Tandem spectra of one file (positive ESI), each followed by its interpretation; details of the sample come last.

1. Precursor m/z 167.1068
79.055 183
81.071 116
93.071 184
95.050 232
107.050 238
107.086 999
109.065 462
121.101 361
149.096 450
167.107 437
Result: Composition C10H15O2+; not identified further. Retention time: 6.2 min.
Assigned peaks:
  m/z 167.107 C10H15O2+ precursor
  m/z 149.096 C10H13O+ loss of H2O
  m/z 109.065 C7H9O+ loss of C3H6O
  m/z 107.086 C8H11+ loss of C2H4O2
  m/z 107.050 C7H7O+ loss of C3H8O
  m/z 95.050 C6H7O+ loss of C4H8O
  m/z 93.071 C7H9+ loss of C3H6O2
  m/z 81.071 C6H9+ loss of C4H6O2
  m/z 79.055 C6H7+ loss of C4H8O2

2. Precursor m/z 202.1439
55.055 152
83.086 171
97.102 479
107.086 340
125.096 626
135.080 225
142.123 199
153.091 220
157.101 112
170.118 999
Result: C10H20NO3+; most likely C10H19NO3 as [M+H]+. No structure assigned. Retention time: 6.2 min.
Assigned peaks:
  m/z 170.118 C9H16NO2+ loss of CH4O
  m/z 153.091 C9H13O2+ loss of CH7NO
  m/z 142.123 C8H16NO+ loss of C2H4O2
  m/z 135.080 C9H11O+ loss of CH9NO2
  m/z 125.096 C8H13O+ loss of C2H7NO2
  m/z 107.086 C8H11+ loss of C2H9NO3
  m/z 97.102 C7H13+
  m/z 83.086 C6H11+
  m/z 55.055 C4H7+
Candidates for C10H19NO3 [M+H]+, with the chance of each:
  methyl 9-amino-9-oxononanoate, COC(=O)CCCCCCCC(N)=O 42%
  10-amino-10-oxodecanoic acid, NC(=O)CCCCCCCCC(=O)O 3%
  8-amino-3,6-dimethyl-8-oxooctanoic acid, CC(CCC(C)CC(=O)O)CC(N)=O 3%
  something else 52%

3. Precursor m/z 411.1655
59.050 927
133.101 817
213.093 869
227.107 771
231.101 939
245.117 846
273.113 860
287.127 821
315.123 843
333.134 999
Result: C20H27O9+; most likely C20H26O9 as [M+H]+. No structure assigned. Retention time: 6.2 min.
Assigned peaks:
  m/z 333.134 C18H21O6+ loss of C2H6O3
  m/z 315.123 C18H19O5+ loss of C2H8O4
  m/z 273.113 C16H17O4+
  m/z 245.117 C15H17O3+
  m/z 227.107 C15H15O2+
  m/z 59.050 C3H7O+

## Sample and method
Source given for the study: environmental samples
Study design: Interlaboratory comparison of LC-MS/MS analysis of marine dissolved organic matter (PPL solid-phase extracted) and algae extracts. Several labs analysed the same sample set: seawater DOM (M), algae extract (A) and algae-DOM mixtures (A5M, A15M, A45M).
Sample metadata: extract: PPL solid-phase extraction; material: marine dissolved organic matter, PPL extract; method: laboratory 12
Data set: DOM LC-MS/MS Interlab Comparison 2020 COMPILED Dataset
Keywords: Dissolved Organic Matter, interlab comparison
